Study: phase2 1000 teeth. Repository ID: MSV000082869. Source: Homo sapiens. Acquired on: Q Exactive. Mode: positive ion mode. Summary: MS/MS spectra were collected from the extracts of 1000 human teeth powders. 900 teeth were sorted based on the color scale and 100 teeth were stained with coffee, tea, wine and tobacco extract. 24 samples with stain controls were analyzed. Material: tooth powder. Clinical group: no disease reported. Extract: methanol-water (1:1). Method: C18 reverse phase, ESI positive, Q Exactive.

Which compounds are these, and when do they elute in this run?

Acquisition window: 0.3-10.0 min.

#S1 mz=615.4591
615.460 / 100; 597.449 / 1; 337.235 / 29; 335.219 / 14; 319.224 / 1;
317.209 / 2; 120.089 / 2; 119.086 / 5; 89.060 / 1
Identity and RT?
Likely formula C36H64O6 ([M+Na]+, ion C36H64NaO6+). Estimated probability 0.93. RT = 7.1 min.
Peak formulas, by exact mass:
119.086 C9H11+
317.209 C18H30NaO3+
335.219 C18H32NaO4+
337.235 C18H34NaO4+
597.449 C36H62NaO5+ loss of H2O
615.460 C36H64NaO6+ precursor

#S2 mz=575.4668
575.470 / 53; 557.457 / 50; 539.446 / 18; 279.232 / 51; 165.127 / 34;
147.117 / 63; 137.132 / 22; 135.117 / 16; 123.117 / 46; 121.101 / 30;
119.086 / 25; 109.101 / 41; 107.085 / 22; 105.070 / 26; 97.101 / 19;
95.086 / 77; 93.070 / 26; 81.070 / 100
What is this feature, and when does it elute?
Tentative composition C36H63O5+. Estimated probability 0.78. RT = 6.7 min.
Peak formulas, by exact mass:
81.070 C6H9+
93.070 C7H9+
95.086 C7H11+
97.101 C7H13+
105.070 C8H9+
107.085 C8H11+
109.101 C8H13+
119.086 C9H11+
121.101 C9H13+
123.117 C9H15+
135.117 C10H15+
137.132 C10H17+
147.117 C11H15+
165.127 C11H17O+
279.232 C18H31O2+
539.446 C36H59O3+ loss of 2 H2O
557.457 C36H61O4+ loss of H2O
575.470 C36H63O5+ precursor

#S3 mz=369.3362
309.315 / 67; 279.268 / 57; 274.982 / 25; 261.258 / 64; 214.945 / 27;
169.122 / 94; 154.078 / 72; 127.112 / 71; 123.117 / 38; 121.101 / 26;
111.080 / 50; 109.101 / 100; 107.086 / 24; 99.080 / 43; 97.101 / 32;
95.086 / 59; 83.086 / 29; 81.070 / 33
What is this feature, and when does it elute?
Tentative composition C23H45O3+. Estimated probability 0.77. RT = 7.1 min.
Peak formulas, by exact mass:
81.070 C6H9+
83.086 C6H11+
95.086 C7H11+
97.101 C7H13+
99.080 C6H11O+
107.086 C8H11+
109.101 C8H13+
111.080 C7H11O+
121.101 C9H13+
123.117 C9H15+
127.112 C8H15O+
169.122 C10H17O2+
279.268 C19H35O+ loss of C4H10O2
309.315 C21H41O+ loss of C2H4O2

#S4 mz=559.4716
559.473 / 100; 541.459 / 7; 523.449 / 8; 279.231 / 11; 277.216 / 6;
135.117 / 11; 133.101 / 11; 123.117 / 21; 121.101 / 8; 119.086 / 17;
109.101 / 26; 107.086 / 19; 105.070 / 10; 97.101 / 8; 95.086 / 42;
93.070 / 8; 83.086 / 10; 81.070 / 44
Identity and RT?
Composition C36H63O4+; not identified further. Likely class: Fatty Acyls. Estimated probability 0.98. RT = 7.6 min.
Peak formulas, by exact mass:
81.070 C6H9+
83.086 C6H11+
93.070 C7H9+
95.086 C7H11+
97.101 C7H13+
105.070 C8H9+
107.086 C8H11+
109.101 C8H13+
119.086 C9H11+
121.101 C9H13+
123.117 C9H15+
133.101 C10H13+
135.117 C10H15+
277.216 C18H29O2+
279.231 C18H31O2+
523.449 C36H59O2+ loss of 2 H2O
559.473 C36H63O4+ precursor

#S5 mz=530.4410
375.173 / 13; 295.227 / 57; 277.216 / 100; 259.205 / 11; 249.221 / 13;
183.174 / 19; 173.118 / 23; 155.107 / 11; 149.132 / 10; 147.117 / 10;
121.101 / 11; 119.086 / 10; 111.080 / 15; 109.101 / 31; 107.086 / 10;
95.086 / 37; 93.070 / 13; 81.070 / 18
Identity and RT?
Likely formula C30H56O6 ([M+NH4]+, ion C30H60NO6+). Likely class: Fatty Acyls. Estimated probability 0.95. RT = 6.8 min.
Peak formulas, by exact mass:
81.070 C6H9+
93.070 C7H9+
95.086 C7H11+
107.086 C8H11+
109.101 C8H13+
111.080 C7H11O+
119.086 C9H11+
121.101 C9H13+
147.117 C11H15+
149.132 C11H17+
155.107 C9H15O2+
173.118 C9H17O3+
183.174 C12H23O+
249.221 C17H29O+
259.205 C18H27O+
277.216 C18H29O2+

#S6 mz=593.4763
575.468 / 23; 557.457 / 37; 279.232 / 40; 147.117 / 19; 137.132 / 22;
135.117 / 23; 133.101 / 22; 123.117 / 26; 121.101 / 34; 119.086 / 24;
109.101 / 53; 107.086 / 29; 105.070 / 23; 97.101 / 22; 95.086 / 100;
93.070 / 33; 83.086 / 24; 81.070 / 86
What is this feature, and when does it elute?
Tentative composition C36H65O6+. Estimated probability 0.78. RT = 6.9 min.
Peak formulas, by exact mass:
81.070 C6H9+
83.086 C6H11+
93.070 C7H9+
95.086 C7H11+
97.101 C7H13+
105.070 C8H9+
107.086 C8H11+
109.101 C8H13+
119.086 C9H11+
121.101 C9H13+
123.117 C9H15+
133.101 C10H13+
135.117 C10H15+
137.132 C10H17+
147.117 C11H15+
279.232 C18H31O2+
557.457 C36H61O4+ loss of 2 H2O
575.468 C36H63O5+ loss of H2O

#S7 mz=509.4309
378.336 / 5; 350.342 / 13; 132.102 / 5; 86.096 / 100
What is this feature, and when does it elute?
Likely formula C30H56N2O4 ([M+H]+, ion C30H57N2O4+). Estimated probability 0.99. RT = 6.9 min.
Peak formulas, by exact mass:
86.096 C5H12N+
132.102 C6H14NO2+
350.342 C23H44NO+
378.336 C24H44NO2+

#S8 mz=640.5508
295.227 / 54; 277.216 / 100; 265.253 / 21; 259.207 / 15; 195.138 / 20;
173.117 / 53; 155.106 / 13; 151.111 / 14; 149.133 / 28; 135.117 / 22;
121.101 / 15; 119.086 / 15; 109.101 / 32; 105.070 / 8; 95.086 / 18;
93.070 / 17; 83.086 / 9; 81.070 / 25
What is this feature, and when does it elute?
Tentative composition C38H74NO6+. Estimated probability 0.50. RT = 7.5 min.
Peak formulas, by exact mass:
81.070 C6H9+
83.086 C6H11+
93.070 C7H9+
95.086 C7H11+
105.070 C8H9+
109.101 C8H13+
119.086 C9H11+
121.101 C9H13+
135.117 C10H15+
149.133 C11H17+
151.111 C10H15O+
155.106 C9H15O2+
173.117 C9H17O3+
195.138 C12H19O2+
259.207 C18H27O+
265.253 C18H33O+
277.216 C18H29O2+
295.227 C18H31O3+

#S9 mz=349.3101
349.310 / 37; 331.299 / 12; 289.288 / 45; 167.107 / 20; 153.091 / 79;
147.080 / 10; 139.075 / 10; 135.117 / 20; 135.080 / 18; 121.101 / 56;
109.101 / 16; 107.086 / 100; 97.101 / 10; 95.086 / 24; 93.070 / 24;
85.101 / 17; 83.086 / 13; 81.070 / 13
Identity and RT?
Composition C23H41O2+; not identified further. Estimated probability 0.95. RT = 6.9 min.
Peak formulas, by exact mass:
81.070 C6H9+
83.086 C6H11+
85.101 C6H13+
93.070 C7H9+
95.086 C7H11+
97.101 C7H13+
107.086 C8H11+
109.101 C8H13+
121.101 C9H13+
135.080 C9H11O+
135.117 C10H15+
139.075 C8H11O2+
147.080 C10H11O+
153.091 C9H13O2+
167.107 C10H15O2+
289.288 C21H37+ loss of C2H4O2
331.299 C23H39O+ loss of H2O
349.310 C23H41O2+ precursor
